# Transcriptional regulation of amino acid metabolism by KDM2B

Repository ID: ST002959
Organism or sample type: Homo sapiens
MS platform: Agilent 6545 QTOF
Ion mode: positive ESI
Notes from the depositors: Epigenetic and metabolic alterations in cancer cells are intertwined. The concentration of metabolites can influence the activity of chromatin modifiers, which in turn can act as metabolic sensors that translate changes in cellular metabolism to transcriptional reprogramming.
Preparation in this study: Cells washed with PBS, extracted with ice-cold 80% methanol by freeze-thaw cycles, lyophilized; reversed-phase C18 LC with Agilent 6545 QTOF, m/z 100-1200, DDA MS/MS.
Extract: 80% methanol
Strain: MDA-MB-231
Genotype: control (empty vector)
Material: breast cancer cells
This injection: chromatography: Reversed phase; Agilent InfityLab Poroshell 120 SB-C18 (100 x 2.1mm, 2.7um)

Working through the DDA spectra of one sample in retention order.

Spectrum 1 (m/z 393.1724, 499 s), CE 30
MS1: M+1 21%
84.0816|4% C5H10N+
237.0825|6%
251.0863|4%
292.1249|46% C18H15FN3+
293.1271|4%
306.1399|3%
329.1776|4% C18H22FN4O+ loss of CHFO2
349.1866|100%
350.1852|14%
375.1640|10% C19H21F2N4O2+ loss of H2O
393.1764|71% precursor
Annotation: Level 2: Sparfloxacin | C19H22F2N4O3 | [M+H]+ | CC1CN(c2c(F)c(N)c3c(=O)c(C(=O)O)cn(C4CC4)c3c2F)CC(C)N1. Class: Quinolines and derivatives.

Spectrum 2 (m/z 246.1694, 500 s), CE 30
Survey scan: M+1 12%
58.0659|32%
60.9271|23%
65.8924|24%
83.0495|35% C5H7O+
101.0602|28% C5H9O2+
109.0646|43% C7H9O+
120.9166|24%
121.1022|36% C9H13+
123.0802|28% C8H11O+
125.0607|26% C7H9O2+
127.0757|28% C7H11O2+
147.1176|57% C11H15+ loss of CH9NO4
151.1118|34% C10H15O+ loss of C2H9NO3
169.0869|71% C9H13O3+ loss of C3H11NO
175.1115|46% C12H15O+ loss of H9NO3
177.8689|25%
183.1001|33%
183.9135|30%
193.1237|100% C12H17O2+ loss of 2 H2O + NH3
201.9228|44%
210.1478|39%
211.1336|39% C12H19O3+ loss of H2O + NH3
217.9519|35%
Annotation: Ion formula C12H24NO4+; adduct and structure open.

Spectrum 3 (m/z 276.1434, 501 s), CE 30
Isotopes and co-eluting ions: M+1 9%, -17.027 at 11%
111.0807|13% C7H11O+
125.0963|9% C8H13O+
139.0754|3%
153.0916|16% C9H13O2+
163.0752|3%
171.1022|100% C9H15O3+
172.1045|5%
181.0865|6% C10H13O3+ loss of C2H9NO3
199.0979|12% C10H15O4+ loss of C2H7NO2
213.1114|5%
223.0981|3%
235.1691|5%
241.1071|30% C12H17O5+ loss of H2O + NH3
Annotation: Ion C12H22NO6+, likely [M+NH4]+ of C12H18O6; structure open.

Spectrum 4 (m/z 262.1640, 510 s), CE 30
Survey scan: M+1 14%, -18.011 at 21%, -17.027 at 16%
51.9149|11%
57.0345|21% C3H5O+
84.9604|14%
97.0653|17% C6H9O+
99.0808|96% C6H11O+
109.0656|15% C7H9O+
113.0601|46% C6H9O2+
117.0544|30% C5H9O3+
121.1010|13% C9H13+
127.0753|100% C7H11O2+
135.0817|17% C9H11O+
140.1172|11%
149.0956|27% C10H13O+
167.0698|27% C9H11O3+ loss of C3H13NO2
169.0869|17% C9H13O3+ loss of C3H11NO2
177.0907|41% C11H13O2+ loss of CH11NO3
185.0805|43% C9H13O4+ loss of C3H11NO
191.1057|15%
209.1172|13% C12H17O3+ loss of 2 H2O + NH3
211.9126|11%
227.1278|34% C12H19O4+ loss of H2O + NH3
Annotation: Ion C12H24NO5+, likely [M+NH4]+ of C12H20O5; structure open.

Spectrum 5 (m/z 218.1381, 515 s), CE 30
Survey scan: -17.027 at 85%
97.0653|11% C6H9O+
101.0602|13% C5H9O2+
109.1024|18% C8H13+
111.0443|29% C6H7O2+
113.0601|25% C6H9O2+
119.0864|19% C9H11+ loss of CH9NO4
123.0802|22% C8H11O+ loss of C2H9NO3
129.0536|13%
130.0325|22%
137.0963|40% C9H13O+ loss of CH7NO3
141.0007|22%
151.0748|48% C9H11O2+ loss of CH9NO2
155.1075|100% C9H15O2+ loss of CH5NO2
159.1156|17%
165.0906|29% C10H13O2+ loss of 2 H2O + NH3
173.0810|28% C8H13O4+ loss of C2H7N
183.1025|49% C10H15O3+ loss of H2O + NH3
201.1111|75%
Annotation: Ion C10H20NO4+, likely [M+NH4]+ of C10H16O4; structure open.
Ranked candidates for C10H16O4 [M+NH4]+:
Camphoric acid, CC1(C(=O)O)CCC(C(=O)O)C1(C)C 0.36
5,7-dioxodecanoic acid, CCCC(=O)CC(=O)CCCC(=O)O 0.05
2-[1-(carboxymethyl)cyclohexyl]acetic acid, O=C(O)CC1(CC(=O)O)CCCCC1 0.03
none of these 0.56

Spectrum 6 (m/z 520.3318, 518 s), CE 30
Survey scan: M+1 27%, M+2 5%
87.0450|7% C4H7O2+
89.0604|100% C4H9O2+ (piece *CCOCCO)
133.0864|61% C6H13O3+ (piece *CCOCCOCCO)
177.1131|9% C8H17O4+ (piece *CCOCCOCCOCCO)
Annotation: Level 2: undecaethylene glycol | C22H46O12 | [M+NH4]+ | OCCOCCOCCOCCOCCOCCOCCOCCOCCOCCOCCO Isomers are not excluded. (Organooxygen compounds)

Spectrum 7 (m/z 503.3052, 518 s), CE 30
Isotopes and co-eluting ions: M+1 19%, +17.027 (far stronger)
87.0449|7% C4H7O2+
89.0604|100% C4H9O2+ (piece *CCOCCO)
133.0863|46% C6H13O3+ (piece *CCOCCOCCO)
177.1131|4% C8H17O4+ (piece *CCOCCOCCOCCO)
Annotation: Level 2: undecaethylene glycol | C22H46O12 | [M+H]+ | O(CCOCCOCCOCCOCCO)CCOCCOCCOCCOCCOCCO No standard was run, so an isomer is possible. Class: Organooxygen compounds.

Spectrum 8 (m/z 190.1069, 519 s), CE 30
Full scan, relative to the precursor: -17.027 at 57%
57.0708|12% C4H9+
59.0501|12% C3H7O+
62.9907|9%
69.0706|5% C5H9+
83.0861|5% C6H11+
84.9604|20%
88.0221|6%
90.0182|9%
93.0375|5%
95.0167|14%
100.1130|9%
109.0656|7% C7H9O+ loss of CH7NO3
111.0809|5% C7H11O+ loss of CH5NO3
113.9639|24%
125.0594|6% C7H9O2+ loss of CH7NO2
125.9877|6%
127.0757|11% C7H11O2+ loss of CH5NO2
128.9507|28%
133.1010|5%
135.0832|7%
137.0613|6%
146.9621|10%
148.1127|8%
152.8910|5%
155.0708|100% C8H11O3+ loss of H2O + NH3
172.1152|9%
173.0810|11% C8H13O4+ loss of NH3
Annotation: Ion C8H16NO4+, likely [M+NH4]+ of C8H12O4; structure open.

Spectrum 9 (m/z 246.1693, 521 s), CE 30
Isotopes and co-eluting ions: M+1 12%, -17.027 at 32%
53.9150|4%
57.0708|5% C4H9+
58.0659|6%
75.0831|5%
83.0710|4%
85.0652|6% C5H9O+
107.0858|24% C8H11+
109.0654|27% C7H9O+
113.0601|5% C6H9O2+
121.1010|4% C9H13+
123.1177|28% C9H15+
135.0800|44% C9H11O+
143.1075|10% C8H15O2+
147.1176|10% C11H15+ loss of CH9NO4
151.0748|6% C9H11O2+ loss of C3H13NO2
165.1266|29%
169.0869|14% C9H13O3+ loss of C3H11NO
171.1004|8%
175.1115|20% C12H15O+ loss of H9NO3
183.1373|40%
183.9135|8%
184.8491|4%
193.1232|100% C12H17O2+ loss of 2 H2O + NH3
194.1279|7%
201.9228|6%
211.1333|24% C12H19O3+ loss of H2O + NH3
217.9519|8%
229.1443|10% C12H21O4+ loss of NH3
Annotation: Ion C12H24NO4+, likely [M+NH4]+ of C12H20O4; structure open.
Ranked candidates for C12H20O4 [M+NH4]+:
4-hydroxy-3,5-dimethyl-6-[(2S)-4-oxopentan-2-yl]oxan-2-one, CC(=O)CC(C)C1OC(=O)C(C)C(O)C1C 0.15
none of these 0.85

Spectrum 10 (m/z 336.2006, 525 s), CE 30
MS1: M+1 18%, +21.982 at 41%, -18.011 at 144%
58.0659|59%
59.0196|19%
63.8999|15%
92.1049|17%
97.0653|70% C6H9O+
99.0442|50% C5H7O2+
101.0601|100% C5H9O2+
109.0656|30% C7H9O+
111.0443|31% C6H7O2+
113.0590|18%
115.0752|71% C6H11O2+
120.0811|39%
123.0800|73% C8H11O+
125.0607|31% C7H9O2+
140.1440|40%
145.0495|43% C6H9O4+
157.0850|31%
160.0410|18%
165.0906|16% C10H13O2+
169.0869|52% C9H13O3+
177.1019|61%
181.0865|20% C10H13O3+
200.9602|16%
299.8123|16%
Annotation: Ion formula C15H30NO7+; adduct and structure open.

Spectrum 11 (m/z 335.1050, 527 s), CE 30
97.0653|5%
101.0602|3%
114.0378|10% C5H8NS+
115.0763|4%
160.0428|100% C6H10NO2S+
161.0461|3%
176.0713|90% C10H10NO2+
177.0728|5%
189.0699|4%
217.0633|6%
220.0420|3%
304.2027|13%
335.1024|4%
Annotation: [M+H]+ of Penicillin G (C16H18N2O4S); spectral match. CC1(C)SC2C(NC(=O)Cc3ccccc3)C(=O)N2C1C(=O)O. Compound class: Carboxylic acids and derivatives.

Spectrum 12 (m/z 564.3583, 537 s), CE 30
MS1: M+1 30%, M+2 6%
87.0450|9% C4H7O2+
89.0604|100% C4H9O2+ (piece *CCOCCO)
131.0708|3% C6H11O3+
133.0863|58% C6H13O3+ (piece *CCOCCOCCO)
177.1129|9% C8H17O4+ (piece *CCOCCOCCOCCO)
Annotation: [M+NH4]+ of dodecaethylene glycol (C24H50O13); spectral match. OCCOCCOCCOCCOCCOCCOCCOCCOCCOCCOCCOCCO. Class: Organic oxygen compounds / Organooxygen compounds.

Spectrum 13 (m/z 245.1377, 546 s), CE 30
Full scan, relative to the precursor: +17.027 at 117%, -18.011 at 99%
57.0345|13% C3H5O+
67.0551|9% C5H7+
69.0706|8% C5H9+
81.0706|10% C6H9+
83.0861|17% C6H11+
93.0698|9% C7H9+
97.1014|50% C7H13+
107.0869|13% C8H11+
109.1013|17% C8H13+
111.0443|10% C6H7O2+
115.0752|10% C6H11O2+
117.0568|9%
121.1022|8% C9H13+
123.0802|24% C8H11O+
125.0963|100% C8H13O+
129.9426|9%
135.0817|13% C9H11O+
139.1127|8% C9H15O+
153.0920|13% C9H13O2+ loss of C3H8O3
159.1537|9%
165.0926|12%
169.0871|51% C9H13O3+ loss of C3H8O2
171.1025|20% C9H15O3+ loss of C3H6O2
181.1212|12%
189.1121|57% C9H17O4+ loss of C3H4O
193.1211|10%
227.1278|22% C12H19O4+ loss of H2O
245.1381|31% precursor
Annotation: Ion formula C12H21O5+; adduct and structure open.

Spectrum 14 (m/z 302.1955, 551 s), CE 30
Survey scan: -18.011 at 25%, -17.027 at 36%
57.0708|23% C4H9+
58.0659|100% C3H8N+
67.0551|27% C5H7+
97.0653|45% C6H9O+
109.1013|78% C8H13+
115.0752|29% C6H11O2+
121.1010|25% C9H13+
123.0802|43% C8H11O+
140.1440|64% C9H18N+
159.1175|27% C12H15+
179.1083|40%
194.2075|25%
218.1137|23%
247.1305|22%
Annotation: Ion formula C15H28NO5+; adduct and structure open. Class: Prenol lipids.
Ranked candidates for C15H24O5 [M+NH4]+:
Dihydroartemisinin, CC1CCC2C(C)C(O)OC3OC4(C)CCC1C32OO4 0.30
none of these 0.70

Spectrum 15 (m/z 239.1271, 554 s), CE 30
57.0708|52% C4H9+
58.0663|26%
59.0497|38% C3H7O+
81.0706|19% C6H9+
89.0602|99% C4H9O2+
93.0707|19% C7H9+
95.0862|35% C7H11+
97.0653|21% C6H9O+
101.0602|25% C5H9O2+
105.0337|63% C7H5O+
109.0656|33% C7H9O+
111.0443|58% C6H7O2+
113.0601|41% C6H9O2+
123.0802|48% C8H11O+
133.0864|45% C6H13O3+
135.0802|21% C9H11O+
139.0754|18% C8H11O2+
151.1118|26% C10H15O+ loss of C3H4O3
153.0902|21%
161.0965|36% C11H13O+ loss of C2H6O3
163.0750|100% C10H11O2+ loss of C3H8O2
175.1115|34% C12H15O+ loss of CH2O2 + H2O
179.1060|55%
181.0865|29% C10H13O3+ loss of C3H6O
193.1237|31% C12H17O2+ loss of CH2O2
203.1091|19%
220.9021|20%
221.1171|19% C13H17O3+ loss of H2O
239.1280|19% precursor
Annotation: Ion C13H19O4+, likely [M+H]+ of C13H18O4; structure open.

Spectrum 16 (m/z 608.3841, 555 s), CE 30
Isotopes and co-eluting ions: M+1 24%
87.0450|11% C4H7O2+
89.0605|100% C4H9O2+
133.0864|53% C6H13O3+
177.1132|9% C8H17O4+
Annotation: Level 3: C26H54O14 | [M+NH4]+ | HO-PEG13-OH or isomer | OCCOCCOCCOCCOCCOCCOCCOCCOCCOCCOCCOCCOCCO

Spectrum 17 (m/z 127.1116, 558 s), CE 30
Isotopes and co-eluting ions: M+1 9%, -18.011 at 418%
57.0708|13% C4H9+ loss of C4H6O
66.0469|3%
67.0552|50% C5H7+ loss of C3H8O
69.0706|34% C5H9+ loss of C3H6O
72.9378|4%
80.1114|3%
81.0706|15% C6H9+ loss of C2H6O
82.0663|7%
83.9592|3%
88.0386|4%
109.1012|100% C8H13+ loss of H2O
110.1047|5%
Annotation: Ion C8H15O+, likely [M+H]+ of C8H14O; structure open. Class: Organooxygen compounds.
Ranked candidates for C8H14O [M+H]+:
sulcatone, CC(=O)CCC=C(C)C 0.44
5-Octen-2-one, CCC=CCCC(C)=O 0.05
3,5-dimethylcyclohexanone, CC1CC(=O)CC(C)C1 0.04
5-Methyl-5-hepten-2-one, CC=C(C)CCC(C)=O 0.03
none of these 0.44

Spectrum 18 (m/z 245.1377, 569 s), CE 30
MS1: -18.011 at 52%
55.0551|9% C4H7+
57.0345|9% C3H5O+
67.0551|9% C5H7+
69.0342|5% C4H5O+
74.0970|5%
81.0706|4%
83.0861|14% C6H11+
93.0707|4% C7H9+
97.1016|58% C7H13+
107.0858|18% C8H11+
109.0656|6% C7H9O+
111.0809|6% C7H11O+
121.1010|5% C9H13+
125.0965|100% C8H13O+
126.1004|6%
135.0802|10% C9H11O+
143.1075|5% C8H15O2+
153.0920|10% C9H13O2+ loss of C3H8O3
167.1067|3%
169.0869|7% C9H13O3+ loss of C3H8O2
171.1023|29% C9H15O3+ loss of C3H6O2
181.1212|3%
189.1118|62% C9H17O4+ loss of C3H4O
227.1277|38% C12H19O4+ loss of H2O
245.1380|42% precursor
Annotation: Ion formula C12H21O5+; adduct and structure open.
